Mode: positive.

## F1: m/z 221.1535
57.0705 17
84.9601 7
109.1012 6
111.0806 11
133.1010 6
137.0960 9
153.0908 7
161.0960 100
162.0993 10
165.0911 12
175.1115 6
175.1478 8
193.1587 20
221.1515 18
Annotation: The ion is C14H21O2+. Estimated probability 1.00. Observed at 1198 s.
Peak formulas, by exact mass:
m/z 221.1515 precursor
m/z 193.1587 C13H21O+
m/z 175.1478 C13H19+
m/z 175.1115 C12H15O+
m/z 165.0911 C10H13O2+
m/z 161.0960 C11H13O+
m/z 153.0908 C9H13O2+
m/z 137.0960 C9H13O+
m/z 133.1010 C10H13+
m/z 111.0806 C7H11O+
m/z 109.1012 C8H13+
m/z 57.0705 C4H9+

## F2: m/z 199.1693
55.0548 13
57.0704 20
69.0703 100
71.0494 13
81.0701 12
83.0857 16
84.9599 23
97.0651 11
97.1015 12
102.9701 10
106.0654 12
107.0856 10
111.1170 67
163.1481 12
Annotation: The ion is C12H23O2+. Estimated probability 1.00. Observed at 1209 s.
Possible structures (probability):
CC(C)C(=O)OCC(C)(C)C(O)C(C)C as [M+H-H2O]+ 16%
(1-hydroxy-2,2,4-trimethylpentan-3-yl) 2-methylpropanoate, CC(C)C(=O)OC(C(C)C)C(C)(C)CO as [M+H-H2O]+ 7%
[(Z)-oct-5-enyl] 2-methylpropanoate, CCC=CCCCCOC(=O)C(C)C as [M+H]+ 4%
something else 73%
Peak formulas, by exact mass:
m/z 163.1481 C12H19+
m/z 111.1170 C8H15+
m/z 107.0856 C8H11+
m/z 97.1015 C7H13+
m/z 97.0651 C6H9O+
m/z 83.0857 C6H11+
m/z 81.0701 C6H9+
m/z 71.0494 C4H7O+
m/z 69.0703 C5H9+
m/z 57.0704 C4H9+
m/z 55.0548 C4H7+

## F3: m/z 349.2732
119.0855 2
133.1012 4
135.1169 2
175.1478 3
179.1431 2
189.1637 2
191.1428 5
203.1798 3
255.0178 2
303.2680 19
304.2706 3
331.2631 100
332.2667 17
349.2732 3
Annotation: Likely formula C22H36O3 ([M+H]+, ion C22H37O3+). Estimated probability 0.81. Observed at 1237 s.
Peak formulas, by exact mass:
m/z 349.2732 precursor
m/z 331.2631 C22H35O2+
m/z 303.2680 C21H35O+
m/z 191.1428 C13H19O+

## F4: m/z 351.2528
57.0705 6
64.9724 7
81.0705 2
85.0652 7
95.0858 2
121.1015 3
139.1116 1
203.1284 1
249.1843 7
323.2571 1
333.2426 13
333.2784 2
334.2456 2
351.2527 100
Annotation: The ion is C21H35O4+. Estimated probability 0.99. Observed at 1255 s.
Peak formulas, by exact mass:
m/z 351.2527 precursor
m/z 333.2426 C21H33O3+
m/z 203.1284 C10H19O4+
m/z 139.1116 C9H15O+
m/z 121.1015 C9H13+
m/z 95.0858 C7H11+
m/z 85.0652 C5H9O+
m/z 81.0705 C6H9+
m/z 57.0705 C4H9+

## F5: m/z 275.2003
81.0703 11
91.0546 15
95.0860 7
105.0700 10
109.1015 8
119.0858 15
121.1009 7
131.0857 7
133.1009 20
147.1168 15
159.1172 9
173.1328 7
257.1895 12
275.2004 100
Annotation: The ion is C18H27O2+. Estimated probability 1.00. Observed at 1241 s.
Peak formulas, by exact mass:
m/z 275.2004 precursor
m/z 173.1328 C13H17+
m/z 159.1172 C12H15+
m/z 147.1168 C11H15+
m/z 133.1009 C10H13+
m/z 131.0857 C10H11+
m/z 121.1009 C9H13+
m/z 119.0858 C9H11+
m/z 109.1015 C8H13+
m/z 105.0700 C8H9+
m/z 95.0860 C7H11+
m/z 91.0546 C7H7+
m/z 81.0703 C6H9+

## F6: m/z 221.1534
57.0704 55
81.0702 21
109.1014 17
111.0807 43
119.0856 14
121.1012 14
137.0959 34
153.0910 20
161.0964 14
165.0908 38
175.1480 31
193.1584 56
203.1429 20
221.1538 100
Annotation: The ion is C14H21O2+. Estimated probability 1.00. Observed at 1223 s.
Peak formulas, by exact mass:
m/z 221.1538 precursor
m/z 203.1429 C14H19O+
m/z 193.1584 C13H21O+
m/z 175.1480 C13H19+
m/z 165.0908 C10H13O2+
m/z 161.0964 C11H13O+
m/z 153.0910 C9H13O2+
m/z 137.0959 C9H13O+
m/z 121.1012 C9H13+
m/z 119.0856 C9H11+
m/z 111.0807 C7H11O+
m/z 109.1014 C8H13+
m/z 81.0702 C6H9+
m/z 57.0704 C4H9+

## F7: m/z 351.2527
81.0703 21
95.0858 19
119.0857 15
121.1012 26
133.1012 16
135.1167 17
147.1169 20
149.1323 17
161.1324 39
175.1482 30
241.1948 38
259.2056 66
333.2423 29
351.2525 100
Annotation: The ion is C21H35O4+. Estimated probability 1.00. Observed at 1248 s.
Peak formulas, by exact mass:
m/z 351.2525 precursor
m/z 333.2423 C21H33O3+
m/z 259.2056 C18H27O+
m/z 241.1948 C18H25+
m/z 175.1482 C13H19+
m/z 161.1324 C12H17+
m/z 149.1323 C11H17+
m/z 147.1169 C11H15+
m/z 135.1167 C10H15+
m/z 133.1012 C10H13+
m/z 121.1012 C9H13+
m/z 119.0857 C9H11+
m/z 95.0858 C7H11+
m/z 81.0703 C6H9+

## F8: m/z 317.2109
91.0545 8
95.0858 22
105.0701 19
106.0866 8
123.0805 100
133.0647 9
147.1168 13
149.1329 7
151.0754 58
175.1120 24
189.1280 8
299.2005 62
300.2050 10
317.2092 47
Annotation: The ion is C20H29O3+. Estimated probability 0.99. Observed at 1212 s.
Peak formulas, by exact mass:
m/z 317.2092 precursor
m/z 299.2005 C20H27O2+
m/z 189.1280 C13H17O+
m/z 175.1120 C12H15O+
m/z 151.0754 C9H11O2+
m/z 149.1329 C11H17+
m/z 147.1168 C11H15+
m/z 133.0647 C9H9O+
m/z 123.0805 C8H11O+
m/z 105.0701 C8H9+
m/z 95.0858 C7H11+
m/z 91.0545 C7H7+

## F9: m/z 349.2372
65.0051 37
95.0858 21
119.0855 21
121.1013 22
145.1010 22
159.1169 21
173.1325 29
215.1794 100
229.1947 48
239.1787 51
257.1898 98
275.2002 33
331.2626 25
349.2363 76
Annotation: The ion is C21H33O4+. Estimated probability 0.99. Observed at 1256 s.
Peak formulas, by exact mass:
m/z 349.2363 precursor
m/z 275.2002 C18H27O2+
m/z 257.1898 C18H25O+
m/z 229.1947 C17H25+
m/z 215.1794 C16H23+
m/z 173.1325 C13H17+
m/z 159.1169 C12H15+
m/z 145.1010 C11H13+
m/z 121.1013 C9H13+
m/z 119.0855 C9H11+
m/z 95.0858 C7H11+

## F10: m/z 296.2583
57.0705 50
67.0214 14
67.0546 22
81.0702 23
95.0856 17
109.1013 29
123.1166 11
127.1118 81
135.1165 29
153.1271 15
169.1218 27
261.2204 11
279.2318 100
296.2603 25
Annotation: The ion is C18H34NO2+. Estimated probability 0.99. Observed at 1244 s.
Peak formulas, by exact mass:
m/z 296.2603 precursor
m/z 279.2318 C18H31O2+
m/z 169.1218 C10H17O2+
m/z 153.1271 C10H17O+
m/z 135.1165 C10H15+
m/z 127.1118 C8H15O+
m/z 123.1166 C9H15+
m/z 109.1013 C8H13+
m/z 95.0856 C7H11+
m/z 81.0702 C6H9+
m/z 67.0546 C5H7+
m/z 57.0705 C4H9+

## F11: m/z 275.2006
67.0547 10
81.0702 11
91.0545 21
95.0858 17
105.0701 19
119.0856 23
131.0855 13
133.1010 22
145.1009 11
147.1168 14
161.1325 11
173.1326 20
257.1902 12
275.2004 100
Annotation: The ion is C18H27O2+. Estimated probability 1.00. Observed at 1225 s.
Peak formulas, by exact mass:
m/z 275.2004 precursor
m/z 257.1902 C18H25O+
m/z 173.1326 C13H17+
m/z 161.1325 C12H17+
m/z 147.1168 C11H15+
m/z 145.1009 C11H13+
m/z 133.1010 C10H13+
m/z 131.0855 C10H11+
m/z 119.0856 C9H11+
m/z 105.0701 C8H9+
m/z 95.0858 C7H11+
m/z 91.0545 C7H7+
m/z 81.0702 C6H9+
m/z 67.0547 C5H7+

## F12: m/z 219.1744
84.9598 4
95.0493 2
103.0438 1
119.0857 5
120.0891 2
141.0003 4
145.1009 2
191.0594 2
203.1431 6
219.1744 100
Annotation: The ion is C15H23O+. Estimated probability 0.96. Observed at 1252 s.
Peak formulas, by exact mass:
m/z 219.1744 precursor
m/z 203.1431 C14H19O+
m/z 145.1009 C11H13+
m/z 119.0857 C9H11+
m/z 95.0493 C6H7O+

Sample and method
Species: Pavona decussata
Acquired on: ThermoTM Q-ExactiveTM mass spectrometer
Preparation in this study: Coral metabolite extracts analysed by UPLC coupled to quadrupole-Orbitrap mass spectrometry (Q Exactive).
Material: coral
Data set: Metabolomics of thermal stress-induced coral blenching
